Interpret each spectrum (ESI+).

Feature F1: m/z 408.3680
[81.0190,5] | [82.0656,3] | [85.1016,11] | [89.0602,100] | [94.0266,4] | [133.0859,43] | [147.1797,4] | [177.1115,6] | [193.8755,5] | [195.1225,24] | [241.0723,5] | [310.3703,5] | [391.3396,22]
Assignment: Ion C22H50NO5+, likely [M+NH4]+ of C22H46O5; structure open. Likely class: Organooxygen compounds. RT = 8.7 min.
Structure candidates for C22H46O5 [M+NH4]+, most likely first: 2-[2-[2-(2-tetradecoxyethoxy)ethoxy]ethoxy]ethanol, CCCCCCCCCCCCCCOCCOCCOCCOCCO (55%) | none of these (45%)

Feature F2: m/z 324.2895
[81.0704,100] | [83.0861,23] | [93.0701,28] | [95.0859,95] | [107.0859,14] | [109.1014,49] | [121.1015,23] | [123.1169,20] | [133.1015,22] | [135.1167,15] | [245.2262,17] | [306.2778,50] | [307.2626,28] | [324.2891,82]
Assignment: Assigned ions: 95.0859 C7H11+, 81.0704 C6H9+. Composition C20H38NO2+; not identified further. RT = 7.0 min

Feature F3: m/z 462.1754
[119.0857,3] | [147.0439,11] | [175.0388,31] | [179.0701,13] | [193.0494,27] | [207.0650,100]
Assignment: Fragment formulas: 207.0650 C11H11O4+, 193.0494 C10H9O4+, 179.0701 C10H11O3+, 175.0388 C10H7O3+. Best ion formula, uncertain: C23H28NO9+. RT = 5.3 min

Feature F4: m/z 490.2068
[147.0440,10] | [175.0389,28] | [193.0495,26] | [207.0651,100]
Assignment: Assigned ions: 207.0651 C11H11O4+, 193.0495 C10H9O4+, 175.0389 C10H7O3+. Best ion formula, uncertain: C25H32NO9+. RT = 5.2 min

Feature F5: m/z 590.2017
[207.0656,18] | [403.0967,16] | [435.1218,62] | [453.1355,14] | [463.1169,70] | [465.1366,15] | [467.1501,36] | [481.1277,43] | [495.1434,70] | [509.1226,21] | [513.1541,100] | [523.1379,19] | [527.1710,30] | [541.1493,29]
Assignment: Ion C32H32NO10+, likely [M+NH4]+ of C32H28O10; structure open. RT = 5.4 min

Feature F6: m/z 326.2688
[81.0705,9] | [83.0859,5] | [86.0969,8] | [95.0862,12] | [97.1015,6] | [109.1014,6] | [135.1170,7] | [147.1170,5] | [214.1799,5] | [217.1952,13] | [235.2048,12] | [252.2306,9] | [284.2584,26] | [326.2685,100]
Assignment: Composition C19H36NO3+; not identified further. RT = 8.0 min

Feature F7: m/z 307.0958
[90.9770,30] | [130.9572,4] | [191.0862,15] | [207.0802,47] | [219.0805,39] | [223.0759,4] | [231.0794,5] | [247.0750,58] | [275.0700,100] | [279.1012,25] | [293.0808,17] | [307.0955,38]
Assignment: Composition C19H15O4+; not identified further. Possibly formed in the source. RT = 5.5 min

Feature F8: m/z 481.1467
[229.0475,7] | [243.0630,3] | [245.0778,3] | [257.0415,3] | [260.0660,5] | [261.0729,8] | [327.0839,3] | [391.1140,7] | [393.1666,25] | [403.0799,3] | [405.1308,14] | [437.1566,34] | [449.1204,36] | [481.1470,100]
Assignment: Ion C24H26NaO9+, likely [M+Na]+ of C24H26O9; structure open. RT = 5.4 min

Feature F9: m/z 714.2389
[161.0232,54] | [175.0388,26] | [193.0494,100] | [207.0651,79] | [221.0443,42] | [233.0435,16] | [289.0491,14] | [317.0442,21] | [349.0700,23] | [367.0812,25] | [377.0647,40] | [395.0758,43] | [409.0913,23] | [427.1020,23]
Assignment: Ion C35H40NO15+, likely [M+NH4]+ of C35H36O15; structure open. RT = 5.1 min

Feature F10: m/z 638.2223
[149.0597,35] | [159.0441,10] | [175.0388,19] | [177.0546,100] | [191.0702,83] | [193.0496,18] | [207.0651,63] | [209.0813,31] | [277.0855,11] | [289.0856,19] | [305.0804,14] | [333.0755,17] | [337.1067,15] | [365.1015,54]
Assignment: Ion C33H36NO12+, likely [M+NH4]+ of C33H32O12; structure open. RT = 5.5 min

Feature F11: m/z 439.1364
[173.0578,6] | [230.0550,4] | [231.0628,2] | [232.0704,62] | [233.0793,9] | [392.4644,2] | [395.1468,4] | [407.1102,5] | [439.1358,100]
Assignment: Composition C22H24NaO8+; not identified further. RT = 5.3 min

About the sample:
Source: Stachytarpheta cayennensis
Mass spectrometer: Q Exactive
Material: plant
Method: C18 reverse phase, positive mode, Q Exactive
Latitude and longitude as deposited: 21.63 N, 158.04 W
Extract: methanol-water (4:1)
Data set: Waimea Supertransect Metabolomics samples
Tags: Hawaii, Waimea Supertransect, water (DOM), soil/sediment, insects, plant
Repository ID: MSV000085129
